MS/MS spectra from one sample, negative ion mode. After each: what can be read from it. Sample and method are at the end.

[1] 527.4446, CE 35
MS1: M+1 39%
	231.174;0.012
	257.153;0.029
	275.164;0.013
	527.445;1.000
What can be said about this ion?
C35H59O3-; most likely C35H60O3 as [M-H]-. No structure assigned. Confidence 0.99. RT = 569 s.
Peak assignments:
- m/z 231.174 C16H23O-
- m/z 257.153 C17H21O2-
- m/z 275.164 C17H23O3-
- m/z 527.445 C35H59O3- precursor
Possible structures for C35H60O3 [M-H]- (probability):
- CCCCCCCCCCCCCCCCCCOC(=O)C=Cc1cc(C(C)(C)C)c(O)c(C(C)(C)C)c1 (0.23)
- CCCCCCCCCCCCCCCCCCOC(=O)C=Cc1cc(C(C)(C)C)cc(C(C)(C)C)c1O (0.08)
- octadecyl 2-(3,5-ditert-butyl-2-hydroxyphenyl)prop-2-enoate, C=C(C(=O)OCCCCCCCCCCCCCCCCCC)c1cc(C(C)(C)C)cc(C(C)(C)C)c1O (0.03)
- something else (0.66)

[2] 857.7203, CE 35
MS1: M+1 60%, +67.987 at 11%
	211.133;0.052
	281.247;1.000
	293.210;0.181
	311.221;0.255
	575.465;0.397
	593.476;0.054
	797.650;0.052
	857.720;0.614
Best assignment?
No annotation. RT = 562 s

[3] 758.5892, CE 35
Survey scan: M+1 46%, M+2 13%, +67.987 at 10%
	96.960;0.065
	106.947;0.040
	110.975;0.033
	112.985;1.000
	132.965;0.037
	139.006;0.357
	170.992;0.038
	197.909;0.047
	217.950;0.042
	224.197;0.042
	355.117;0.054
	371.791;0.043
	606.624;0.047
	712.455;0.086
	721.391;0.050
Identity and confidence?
The ion is C44H81NNaO7-. This ion alone may not settle the call. Confidence 0.98. RT = 560 s.
Peak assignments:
- m/z 112.985 C2H2NaO4-
- m/z 224.197 C12H27NNaO-

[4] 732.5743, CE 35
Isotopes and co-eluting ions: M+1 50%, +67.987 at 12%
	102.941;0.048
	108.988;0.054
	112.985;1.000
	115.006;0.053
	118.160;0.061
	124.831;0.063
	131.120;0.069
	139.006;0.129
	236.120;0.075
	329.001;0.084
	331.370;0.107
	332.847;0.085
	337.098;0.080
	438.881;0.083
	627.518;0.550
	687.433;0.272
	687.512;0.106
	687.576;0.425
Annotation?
The ion is C42H79NNaO7-. This ion alone may not settle the call. Confidence 0.98. RT = 560 s.
Peak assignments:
- m/z 112.985 C2H2NaO4-
- m/z 687.512 C40H72NaO7- loss of C2H7N

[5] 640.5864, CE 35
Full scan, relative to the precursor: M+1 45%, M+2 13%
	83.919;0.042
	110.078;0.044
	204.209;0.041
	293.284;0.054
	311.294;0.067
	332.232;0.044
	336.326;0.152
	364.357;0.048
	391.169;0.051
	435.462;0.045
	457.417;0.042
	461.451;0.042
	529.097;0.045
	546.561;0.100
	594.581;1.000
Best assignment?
The ion is C39H78NO5-. Confidence 1.00. RT = 580 s.
Peak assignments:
- m/z 293.284 C20H37O-
- m/z 311.294 C20H39O2-
- m/z 336.326 C22H42NO-
- m/z 364.357 C24H46NO-
- m/z 546.561 C37H72NO- loss of C2H6O4
- m/z 594.581 C38H76NO3- loss of CH2O2

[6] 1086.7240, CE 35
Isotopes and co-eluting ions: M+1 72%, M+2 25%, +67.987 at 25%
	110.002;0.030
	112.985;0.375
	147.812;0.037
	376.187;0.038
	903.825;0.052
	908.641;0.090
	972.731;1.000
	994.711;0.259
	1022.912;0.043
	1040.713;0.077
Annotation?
The ion is C56H105NNaO17-. This ion alone may not settle the call. Confidence 0.97. RT = 571 s.
Peak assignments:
- m/z 112.985 C2H2NaO4-
- m/z 908.641 C49H91NNaO12- loss of C7H14O5
- m/z 1040.713 C55H103NNaO15- loss of CH2O2

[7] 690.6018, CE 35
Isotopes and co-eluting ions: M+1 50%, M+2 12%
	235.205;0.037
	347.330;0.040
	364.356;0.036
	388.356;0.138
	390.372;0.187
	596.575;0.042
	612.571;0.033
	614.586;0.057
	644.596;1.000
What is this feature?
The ion is C43H80NO5-. Confidence 1.00. RT = 557 s.
Peak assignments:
- m/z 347.330 C24H43O-
- m/z 388.356 C26H46NO-
- m/z 390.372 C26H48NO-
- m/z 596.575 C41H74NO- loss of C2H6O4
- m/z 614.586 C41H76NO2- loss of C2H4O3
- m/z 644.596 C42H78NO3- loss of CH2O2

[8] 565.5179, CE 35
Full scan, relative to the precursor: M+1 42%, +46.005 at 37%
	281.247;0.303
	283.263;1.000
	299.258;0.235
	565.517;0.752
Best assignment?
The ion is C36H69O4-. Confidence 0.99. RT = 527 s.
Peak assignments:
- m/z 281.247 C18H33O2-
- m/z 283.263 C18H35O2-
- m/z 299.258 C18H35O3-
- m/z 565.517 C36H69O4- precursor

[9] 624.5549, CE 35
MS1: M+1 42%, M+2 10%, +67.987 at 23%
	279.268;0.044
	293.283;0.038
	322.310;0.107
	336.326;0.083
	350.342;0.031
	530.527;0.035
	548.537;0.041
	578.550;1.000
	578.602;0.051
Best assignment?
The ion is C38H74NO5-. Likely class: Sphingolipids. Confidence 1.00. RT = 537 s.
Peak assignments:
- m/z 279.268 C19H35O-
- m/z 322.310 C21H40NO-
- m/z 336.326 C22H42NO-
- m/z 548.537 C36H70NO2- loss of C2H4O3
- m/z 578.550 C37H72NO3- loss of CH2O2

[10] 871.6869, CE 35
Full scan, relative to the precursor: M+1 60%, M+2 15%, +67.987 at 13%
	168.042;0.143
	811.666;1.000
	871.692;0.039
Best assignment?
Level 3: SM 43:2;O2 | C48H95N2O6P | [M+HCOO]-. RT = 550 s.
Peak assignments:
- m/z 168.042 C4H11NO4P-
- m/z 811.666 C47H92N2O6P- loss of C2H4O2
- m/z 871.692 C49H96N2O8P- precursor

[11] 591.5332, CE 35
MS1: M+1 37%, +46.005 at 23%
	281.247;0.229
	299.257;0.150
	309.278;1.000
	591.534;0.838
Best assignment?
The ion is C38H71O4-. Confidence 0.99. RT = 525 s.
Peak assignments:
- m/z 281.247 C18H33O2-
- m/z 299.257 C18H35O3-
- m/z 309.278 C20H37O2-
- m/z 591.534 C38H71O4- precursor

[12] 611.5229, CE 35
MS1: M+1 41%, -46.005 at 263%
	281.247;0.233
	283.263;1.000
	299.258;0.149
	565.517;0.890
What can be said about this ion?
The ion is C37H71O6-. Confidence 1.00. RT = 527 s.
Peak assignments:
- m/z 281.247 C18H33O2-
- m/z 283.263 C18H35O2-
- m/z 299.258 C18H35O3-
- m/z 565.517 C36H69O4- loss of CH2O2

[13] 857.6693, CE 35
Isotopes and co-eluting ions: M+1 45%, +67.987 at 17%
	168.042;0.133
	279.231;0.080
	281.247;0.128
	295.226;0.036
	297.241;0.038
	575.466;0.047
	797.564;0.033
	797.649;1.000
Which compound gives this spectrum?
Fragments are those of a sphingomyelin. Mass fits SM 42:2;O2, C47H93N2O6P, as [M+HCOO]-. RT = 516 s.
Peak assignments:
- m/z 168.042 C4H11NO4P-
- m/z 279.231 C18H31O2-
- m/z 281.247 C18H33O2-
- m/z 797.649 C46H90N2O6P- loss of C2H4O2

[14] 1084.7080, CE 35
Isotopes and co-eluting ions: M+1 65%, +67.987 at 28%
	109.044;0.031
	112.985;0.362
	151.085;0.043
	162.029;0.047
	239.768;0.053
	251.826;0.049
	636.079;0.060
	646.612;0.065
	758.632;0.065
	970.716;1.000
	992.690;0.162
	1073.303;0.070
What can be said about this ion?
The ion is C56H103NNaO17-. This ion alone may not settle the call. Confidence 0.96. RT = 532 s.
Peak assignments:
- m/z 112.985 C2H2NaO4-

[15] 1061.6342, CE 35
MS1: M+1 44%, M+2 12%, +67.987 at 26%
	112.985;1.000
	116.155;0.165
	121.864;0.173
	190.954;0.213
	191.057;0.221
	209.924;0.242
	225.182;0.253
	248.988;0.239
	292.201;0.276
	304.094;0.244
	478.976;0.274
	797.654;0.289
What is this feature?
No annotation. RT = 536 s

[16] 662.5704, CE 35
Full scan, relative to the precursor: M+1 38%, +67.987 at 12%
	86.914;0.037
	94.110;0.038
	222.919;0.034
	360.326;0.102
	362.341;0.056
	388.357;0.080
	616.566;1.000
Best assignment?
The ion is C41H76NO5-. Confidence 0.97. RT = 518 s.
Peak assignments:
- m/z 360.326 C24H42NO-
- m/z 362.341 C24H44NO-
- m/z 388.357 C26H46NO-
- m/z 616.566 C40H74NO3- loss of CH2O2

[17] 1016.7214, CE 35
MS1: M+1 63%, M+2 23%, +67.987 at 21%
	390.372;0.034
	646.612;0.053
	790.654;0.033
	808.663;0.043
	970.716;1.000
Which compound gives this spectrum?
The ion is C55H102NO15-. Confidence 0.99. RT = 530 s.
Peak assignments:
- m/z 646.612 C42H80NO3-
- m/z 808.663 C48H90NO8-
- m/z 970.716 C54H100NO13- loss of CH2O2

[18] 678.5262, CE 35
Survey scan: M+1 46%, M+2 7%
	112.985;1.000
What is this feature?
The ion is C38H73NNaO7-. This ion alone may not settle the call. Confidence 0.98. RT = 512 s.
Peak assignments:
- m/z 112.985 C2H2NaO4-

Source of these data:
Organism: Homo sapiens
Acquired on: Obitrap ID-X Tribrid
Clinical group: deceased body donor
Time: 872 days post-mortem
Method: HILIC, negative ESI, metabolomics
Decomposition stage: Skeletonised
Material: tibial bone
Dataset: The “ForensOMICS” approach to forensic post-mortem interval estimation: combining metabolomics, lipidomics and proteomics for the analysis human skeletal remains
